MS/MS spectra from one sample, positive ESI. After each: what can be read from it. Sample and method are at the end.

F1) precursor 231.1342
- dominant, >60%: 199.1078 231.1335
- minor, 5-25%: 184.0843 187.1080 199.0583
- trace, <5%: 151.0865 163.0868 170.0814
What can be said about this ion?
C10H19N2O4+; most likely C10H18N2O4 as [M+H]+. No structure assigned. (p = 0.95). Eluted at 55 s.
Peak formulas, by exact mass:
m/z 151.0865 C8H11N2O+ (loss of C2H8O3)
m/z 163.0868 C9H11N2O+ (loss of CH8O3)
m/z 187.1080 C8H15N2O3+ (loss of C2H4O)
m/z 199.1078 C9H15N2O3+ (loss of CH4O)
m/z 231.1335 precursor
Ranked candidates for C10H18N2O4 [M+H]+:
COC1=C(NCCO)CC(O)(CO)CC1=N (in silico) 0.21
none of these 0.79

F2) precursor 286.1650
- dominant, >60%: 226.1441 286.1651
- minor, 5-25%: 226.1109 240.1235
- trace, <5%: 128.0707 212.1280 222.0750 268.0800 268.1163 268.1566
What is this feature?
Composition C14H24NO5+; not identified further. (p = 0.99). Eluted at 62 s.
Peak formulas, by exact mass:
m/z 226.1441 C12H20NO3+ (loss of C2H4O2)
m/z 240.1235 C12H18NO4+ (loss of C2H6O)
m/z 286.1651 precursor

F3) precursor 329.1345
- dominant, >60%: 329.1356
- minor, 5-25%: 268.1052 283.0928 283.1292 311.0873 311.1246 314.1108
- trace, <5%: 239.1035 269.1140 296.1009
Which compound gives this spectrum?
C14H21N2O7+; most likely C14H20N2O7 as [M+H]+. No structure assigned. (p = 0.85). Eluted at 65 s.
Peak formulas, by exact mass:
m/z 239.1035 C11H15N2O4+ (loss of C3H6O3)
m/z 268.1052 C12H16N2O5+•
m/z 269.1140 C12H17N2O5+ (loss of C2H4O2)
m/z 283.0928 C12H15N2O6+ (loss of C2H6O)
m/z 283.1292 C13H19N2O5+ (loss of CH2O2)
m/z 296.1009 C13H16N2O6+•
m/z 311.1246 C14H19N2O6+ (loss of H2O)
m/z 314.1108 C13H18N2O7+•
m/z 329.1356 precursor

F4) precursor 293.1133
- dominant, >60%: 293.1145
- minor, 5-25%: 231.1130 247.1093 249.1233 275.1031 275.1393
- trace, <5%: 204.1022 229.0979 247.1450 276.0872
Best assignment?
Composition C14H17N2O5+; not identified further. (p = 1.00). Eluted at 74 s.
Peak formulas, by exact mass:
m/z 204.1022 C12H14NO2+ (loss of C2H3NO3)
m/z 229.0979 C13H13N2O2+ (loss of CH2O2 + H2O)
m/z 231.1130 C13H15N2O2+ (loss of CH2O3)
m/z 249.1233 C13H17N2O3+ (loss of CO2)
m/z 275.1031 C14H15N2O4+ (loss of H2O)
m/z 276.0872 C14H14NO5+ (loss of NH3)
m/z 293.1145 precursor

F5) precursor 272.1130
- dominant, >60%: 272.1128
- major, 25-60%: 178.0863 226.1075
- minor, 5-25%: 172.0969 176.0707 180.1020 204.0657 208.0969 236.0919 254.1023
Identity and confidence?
C12H18NO6+; most likely C12H17NO6 as [M+H]+. No structure assigned. (p = 0.90). Eluted at 91 s.
Peak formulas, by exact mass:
m/z 172.0969 C8H14NO3+
m/z 176.0707 C10H10NO2+ (loss of C2H8O4)
m/z 178.0863 C10H12NO2+ (loss of C2H6O4)
m/z 180.1020 C10H14NO2+ (loss of C2H4O4)
m/z 204.0657 C11H10NO3+ (loss of CH8O3)
m/z 208.0969 C11H14NO3+ (loss of CH2O2 + H2O)
m/z 226.1075 C11H16NO4+ (loss of CH2O2)
m/z 236.0919 C12H14NO4+ (loss of 2 H2O)
m/z 254.1023 C12H16NO5+ (loss of H2O)
m/z 272.1128 precursor

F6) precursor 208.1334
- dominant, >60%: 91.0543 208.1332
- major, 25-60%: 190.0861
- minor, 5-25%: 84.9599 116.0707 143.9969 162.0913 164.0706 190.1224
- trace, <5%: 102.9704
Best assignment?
Composition C12H18NO2+; not identified further. (p = 0.99). Eluted at 120 s.
Peak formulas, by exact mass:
m/z 91.0543 C7H7+
m/z 116.0707 C5H10NO2+ (loss of C7H8)
m/z 162.0913 C10H12NO+ (loss of C2H6O)
m/z 164.0706 C9H10NO2+ (loss of C3H8)
m/z 190.1224 C12H16NO+ (loss of H2O)
m/z 208.1332 precursor

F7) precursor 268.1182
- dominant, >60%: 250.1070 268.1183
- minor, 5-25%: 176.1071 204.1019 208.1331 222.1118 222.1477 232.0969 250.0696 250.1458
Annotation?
C13H18NO5+; most likely C13H17NO5 as [M+H]+. No structure assigned. (p = 0.91). Eluted at 121 s.
Peak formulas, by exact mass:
m/z 176.1071 C11H14NO+ (loss of C2H4O4)
m/z 204.1019 C12H14NO2+ (loss of CH2O2 + H2O)
m/z 222.1118 C12H16NO3+ (loss of CH2O2)
m/z 232.0969 C13H14NO3+ (loss of 2 H2O)
m/z 250.1070 C13H16NO4+ (loss of H2O)
m/z 268.1183 precursor

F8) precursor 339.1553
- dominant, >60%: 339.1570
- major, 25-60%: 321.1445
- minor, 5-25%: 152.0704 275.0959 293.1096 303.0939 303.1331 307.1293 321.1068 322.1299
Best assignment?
Composition C16H23N2O6+; not identified further. (p = 0.94). Eluted at 162 s.
Peak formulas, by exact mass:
m/z 152.0704 C8H10NO2+
m/z 307.1293 C15H19N2O5+ (loss of CH4O)
m/z 321.1445 C16H21N2O5+ (loss of H2O)
m/z 339.1570 precursor
Ranked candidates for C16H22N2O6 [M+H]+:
Pyriferine b, C=C1CCC(OC)C(=O)C1=C(O)C1(C)NC(=O)CCC(N)C(=O)O1 0.13
none of these 0.87

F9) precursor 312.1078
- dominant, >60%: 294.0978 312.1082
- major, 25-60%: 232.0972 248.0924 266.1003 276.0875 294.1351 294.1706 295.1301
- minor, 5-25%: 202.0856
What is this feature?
C14H18NO7+; most likely C14H17NO7 as [M+H]+. No structure assigned. (p = 0.84). Eluted at 169 s.
Peak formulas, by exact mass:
m/z 202.0856 C12H12NO2+
m/z 232.0972 C13H14NO3+ (loss of CH4O4)
m/z 248.0924 C13H14NO4+ (loss of CH2O2 + H2O)
m/z 276.0875 C14H14NO5+ (loss of 2 H2O)
m/z 294.0978 C14H16NO6+ (loss of H2O)
m/z 312.1082 precursor

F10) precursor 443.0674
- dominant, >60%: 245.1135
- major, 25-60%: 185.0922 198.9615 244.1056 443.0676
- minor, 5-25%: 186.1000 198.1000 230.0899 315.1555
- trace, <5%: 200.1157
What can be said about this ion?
Unknown. Eluted at 194 s.

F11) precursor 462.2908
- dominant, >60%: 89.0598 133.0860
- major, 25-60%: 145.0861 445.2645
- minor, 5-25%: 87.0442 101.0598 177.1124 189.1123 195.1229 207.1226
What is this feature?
C19H44NO11+; most likely C19H40O11 as [M+NH4]+. No structure assigned. (p = 1.00). Eluted at 215 s.
Peak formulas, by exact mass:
m/z 87.0442 C4H7O2+
m/z 89.0598 C4H9O2+
m/z 101.0598 C5H9O2+
m/z 133.0860 C6H13O3+
m/z 145.0861 C7H13O3+
m/z 177.1124 C8H17O4+
m/z 189.1123 C9H17O4+
m/z 195.1229 C8H19O5+
m/z 207.1226 C9H19O5+
m/z 445.2645 C19H41O11+ (loss of NH3)

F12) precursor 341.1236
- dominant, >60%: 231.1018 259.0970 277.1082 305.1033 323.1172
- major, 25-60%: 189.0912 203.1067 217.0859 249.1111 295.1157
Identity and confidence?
C16H21O8+; most likely C16H20O8 as [M+H]+. No structure assigned. (p = 0.95). Eluted at 230 s.
Peak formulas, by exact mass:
m/z 189.0912 C12H13O2+
m/z 203.1067 C13H15O2+
m/z 217.0859 C13H13O3+
m/z 231.1018 C14H15O3+
m/z 259.0970 C15H15O4+ (loss of CH6O4)
m/z 277.1082 C15H17O5+ (loss of CH2O2 + H2O)

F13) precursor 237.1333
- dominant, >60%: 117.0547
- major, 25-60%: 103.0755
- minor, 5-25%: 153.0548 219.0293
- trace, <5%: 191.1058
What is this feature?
C10H21O6+; most likely C10H20O6 as [M+H]+. No structure assigned. Class: Carboxylic acids and derivatives. (p = 0.96). Eluted at 233 s.
Peak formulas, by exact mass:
m/z 103.0755 C5H11O2+
m/z 117.0547 C5H9O3+
m/z 153.0548 C8H9O3+ (loss of C2H12O3)
Ranked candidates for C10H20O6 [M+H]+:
methyl 2-[2-[2-(2-methoxyethoxy)ethoxy]ethoxy]acetate, COCCOCCOCCOCC(=O)OC 0.39
2-[2-(2-methoxyethoxy)ethoxy]ethyl 2-methoxyacetate, COCCOCCOCCOC(=O)COC 0.24
none of these 0.37

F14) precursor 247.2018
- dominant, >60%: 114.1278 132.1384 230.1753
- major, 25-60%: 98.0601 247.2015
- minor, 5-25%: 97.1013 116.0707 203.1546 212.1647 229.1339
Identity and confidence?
C12H27N2O3+; most likely C12H26N2O3 as [M+H]+. No structure assigned. (p = 0.82). Eluted at 233 s.
Peak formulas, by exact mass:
m/z 97.1013 C7H13+
m/z 98.0601 C5H8NO+
m/z 114.1278 C7H16N+
m/z 116.0707 C5H10NO2+
m/z 132.1384 C7H18NO+
m/z 212.1647 C12H22NO2+ (loss of H2O + NH3)
m/z 230.1753 C12H24NO3+ (loss of NH3)
m/z 247.2015 precursor

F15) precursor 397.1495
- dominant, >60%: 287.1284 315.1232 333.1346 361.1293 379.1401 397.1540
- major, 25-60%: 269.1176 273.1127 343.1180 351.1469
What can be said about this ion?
Unassigned. Eluted at 244 s.

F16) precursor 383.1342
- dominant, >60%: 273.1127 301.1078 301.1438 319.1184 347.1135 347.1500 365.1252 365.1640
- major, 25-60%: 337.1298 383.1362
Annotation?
C18H23O9+; most likely C18H22O9 as [M+H]+. No structure assigned. (p = 0.94). Eluted at 253 s.
Peak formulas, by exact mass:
m/z 273.1127 C16H17O4+
m/z 301.1078 C17H17O5+ (loss of CH6O4)
m/z 319.1184 C17H19O6+ (loss of CH2O2 + H2O)
m/z 347.1135 C18H19O7+ (loss of 2 H2O)
m/z 383.1362 precursor

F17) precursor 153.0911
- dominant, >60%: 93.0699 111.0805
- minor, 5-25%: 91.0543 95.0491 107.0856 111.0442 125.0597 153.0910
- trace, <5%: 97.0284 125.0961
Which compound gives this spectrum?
Composition C9H13O2+; not identified further. (p = 1.00). Eluted at 259 s.
Peak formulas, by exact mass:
m/z 91.0543 C7H7+ (loss of C2H6O2)
m/z 93.0699 C7H9+ (loss of C2H4O2)
m/z 95.0491 C6H7O+ (loss of C3H6O)
m/z 107.0856 C8H11+ (loss of CH2O2)
m/z 111.0442 C6H7O2+ (loss of C3H6)
m/z 111.0805 C7H11O+ (loss of C2H2O)
m/z 125.0597 C7H9O2+ (loss of C2H4)
m/z 153.0910 precursor

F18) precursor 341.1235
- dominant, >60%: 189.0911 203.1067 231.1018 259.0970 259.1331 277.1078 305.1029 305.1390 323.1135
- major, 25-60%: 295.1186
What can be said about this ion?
C16H21O8+; most likely C16H20O8 as [M+H]+. No structure assigned. (p = 0.95). Eluted at 260 s.
Peak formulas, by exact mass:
m/z 189.0911 C12H13O2+
m/z 203.1067 C13H15O2+
m/z 231.1018 C14H15O3+
m/z 259.0970 C15H15O4+ (loss of CH6O4)
m/z 277.1078 C15H17O5+ (loss of CH2O2 + H2O)
m/z 295.1186 C15H19O6+ (loss of CH2O2)
m/z 305.1029 C16H17O6+ (loss of 2 H2O)
m/z 323.1135 C16H19O7+ (loss of H2O)

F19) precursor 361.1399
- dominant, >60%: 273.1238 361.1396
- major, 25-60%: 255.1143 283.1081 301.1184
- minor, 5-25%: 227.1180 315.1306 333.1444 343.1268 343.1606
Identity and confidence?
C18H21N2O6+; most likely C18H20N2O6 as [M+H]+. No structure assigned. (p = 0.92). Eluted at 269 s.
Peak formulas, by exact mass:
m/z 227.1180 C14H15N2O+
m/z 273.1238 C15H17N2O3+ (loss of C3H4O3)
m/z 283.1081 C16H15N2O3+ (loss of C2H6O3)
m/z 301.1184 C16H17N2O4+ (loss of C2H4O2)
m/z 333.1444 C17H21N2O5+ (loss of CO)
m/z 361.1396 precursor
Ranked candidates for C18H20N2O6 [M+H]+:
CC1=C(CCC(=O)O)C(=Cc2[nH]c(C=O)c(C)c2CCC(=O)O)NC1=O (in silico) 0.09
Cc1c(-c2[nH]c(C=O)c(CCC(=O)O)c2C)[nH]c(C=O)c1CCC(=O)O (in silico) 0.03
Cc1c(C=O)[nH]c(-c2[nH]c(C=O)c(C)c2CCC(=O)O)c1CCC(=O)O (in silico) 0.03
none of these 0.85

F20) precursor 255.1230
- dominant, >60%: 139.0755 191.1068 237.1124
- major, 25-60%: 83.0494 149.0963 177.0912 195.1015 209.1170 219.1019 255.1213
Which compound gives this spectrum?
Unknown. Eluted at 284 s.

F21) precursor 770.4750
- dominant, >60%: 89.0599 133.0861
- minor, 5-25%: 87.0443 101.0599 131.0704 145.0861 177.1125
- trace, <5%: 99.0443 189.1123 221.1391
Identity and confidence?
C33H72NO18+; most likely C33H68O18 as [M+NH4]+. No structure assigned. (p = 0.90). Eluted at 285 s.
Peak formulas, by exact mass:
m/z 87.0443 C4H7O2+
m/z 89.0599 C4H9O2+
m/z 101.0599 C5H9O2+
m/z 131.0704 C6H11O3+
m/z 133.0861 C6H13O3+
m/z 145.0861 C7H13O3+
m/z 177.1125 C8H17O4+
Ranked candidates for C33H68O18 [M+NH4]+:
OCCOCCOCCOCCOCCOCC(COCCOCCOCCOCCOCCO)OCCOCCOCCOCCOCCO 0.13
none of these 0.87

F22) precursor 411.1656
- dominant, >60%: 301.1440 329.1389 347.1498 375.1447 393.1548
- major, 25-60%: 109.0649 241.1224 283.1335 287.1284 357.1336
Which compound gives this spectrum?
Not annotated. Eluted at 294 s.

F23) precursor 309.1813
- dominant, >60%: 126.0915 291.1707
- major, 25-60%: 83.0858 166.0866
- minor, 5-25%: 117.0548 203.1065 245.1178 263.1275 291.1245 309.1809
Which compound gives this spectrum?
Composition C16H25N2O4+; not identified further. (p = 0.95). Eluted at 295 s.
Peak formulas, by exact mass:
m/z 83.0858 C6H11+
m/z 117.0548 C5H9O3+
m/z 126.0915 C7H12NO+
m/z 166.0866 C9H12NO2+
m/z 203.1065 C13H15O2+
m/z 245.1178 C15H17O3+ (loss of CH8N2O)
m/z 263.1275 C15H19O4+ (loss of CH6N2)
m/z 291.1707 C16H23N2O3+ (loss of H2O)
m/z 309.1809 precursor

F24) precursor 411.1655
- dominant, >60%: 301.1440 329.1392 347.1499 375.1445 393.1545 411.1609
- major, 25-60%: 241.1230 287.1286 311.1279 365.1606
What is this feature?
No annotation. Eluted at 305 s.

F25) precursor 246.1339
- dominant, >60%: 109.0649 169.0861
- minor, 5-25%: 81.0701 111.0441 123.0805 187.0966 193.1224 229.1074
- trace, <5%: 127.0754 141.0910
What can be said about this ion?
C11H20NO5+; most likely C11H16O5 as [M+NH4]+. No structure assigned. (p = 0.99). Eluted at 314 s.
Peak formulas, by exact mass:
m/z 81.0701 C6H9+
m/z 109.0649 C7H9O+
m/z 111.0441 C6H7O2+
m/z 123.0805 C8H11O+
m/z 141.0910 C8H13O2+
m/z 169.0861 C9H13O3+ (loss of C2H7NO2)
m/z 187.0966 C9H15O4+ (loss of C2H5NO)
m/z 229.1074 C11H17O5+ (loss of NH3)

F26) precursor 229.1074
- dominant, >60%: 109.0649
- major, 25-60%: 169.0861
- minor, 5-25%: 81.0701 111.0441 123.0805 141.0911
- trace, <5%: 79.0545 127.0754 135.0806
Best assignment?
C11H17O5+; most likely C11H16O5 as [M+H]+. No structure assigned. (p = 0.95). Eluted at 314 s.
Peak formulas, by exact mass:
m/z 81.0701 C6H9+
m/z 109.0649 C7H9O+
m/z 111.0441 C6H7O2+
m/z 123.0805 C8H11O+
m/z 127.0754 C7H11O2+
m/z 141.0911 C8H13O2+ (loss of C3H4O3)
m/z 169.0861 C9H13O3+ (loss of C2H4O2)

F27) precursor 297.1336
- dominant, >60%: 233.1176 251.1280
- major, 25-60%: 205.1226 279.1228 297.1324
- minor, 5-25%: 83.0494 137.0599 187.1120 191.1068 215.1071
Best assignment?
Level 3: related to the [M+H]+ ion of a known compound, CC(C(=O)O)=C1CCC2(C)CCC(=O)C(C)C2C1=O, with +O2 (+31.9898 Da). Formula C15H20O6, [M+H]+. The link is tentative. Eluted at 320 s.
Peak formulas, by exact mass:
m/z 83.0494 C5H7O+
m/z 137.0599 C8H9O2+
m/z 191.1068 C12H15O2+
m/z 205.1226 C13H17O2+ (loss of C2H4O4)
m/z 215.1071 C14H15O2+ (loss of CH6O4)
m/z 233.1176 C14H17O3+ (loss of CH2O2 + H2O)
m/z 251.1280 C14H19O4+ (loss of CH2O2)
m/z 279.1228 C15H19O5+ (loss of H2O)
m/z 297.1324 precursor

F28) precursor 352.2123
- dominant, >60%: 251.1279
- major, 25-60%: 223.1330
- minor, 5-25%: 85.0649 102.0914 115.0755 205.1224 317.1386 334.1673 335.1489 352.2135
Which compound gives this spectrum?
Composition C19H30NO5+; not identified further. (p = 1.00). Eluted at 329 s.
Peak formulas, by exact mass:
m/z 85.0649 C5H9O+
m/z 115.0755 C6H11O2+
m/z 205.1224 C13H17O2+
m/z 223.1330 C13H19O3+
m/z 251.1279 C14H19O4+
m/z 352.2135 precursor

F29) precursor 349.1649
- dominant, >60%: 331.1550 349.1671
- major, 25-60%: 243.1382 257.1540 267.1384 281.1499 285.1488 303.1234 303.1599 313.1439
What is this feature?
Unknown. Eluted at 330 s.

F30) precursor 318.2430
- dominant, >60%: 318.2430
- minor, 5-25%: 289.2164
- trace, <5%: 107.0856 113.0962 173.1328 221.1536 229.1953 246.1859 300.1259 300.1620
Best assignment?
C20H32NO2+; most likely C20H31NO2 as [M+H]+. No structure assigned. (p = 0.78). Eluted at 331 s.
Peak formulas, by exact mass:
m/z 107.0856 C8H11+
m/z 113.0962 C7H13O+
m/z 173.1328 C13H17+
m/z 221.1536 C14H21O2+ (loss of C6H11N)
m/z 229.1953 C17H25+ (loss of C3H7NO2)
m/z 246.1859 C16H24NO+ (loss of C4H8O)
m/z 289.2164 C19H29O2+ (loss of CH3N)
m/z 318.2430 precursor

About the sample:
Source given for the study: environmental samples
Acquired on: Q Exactive
Sample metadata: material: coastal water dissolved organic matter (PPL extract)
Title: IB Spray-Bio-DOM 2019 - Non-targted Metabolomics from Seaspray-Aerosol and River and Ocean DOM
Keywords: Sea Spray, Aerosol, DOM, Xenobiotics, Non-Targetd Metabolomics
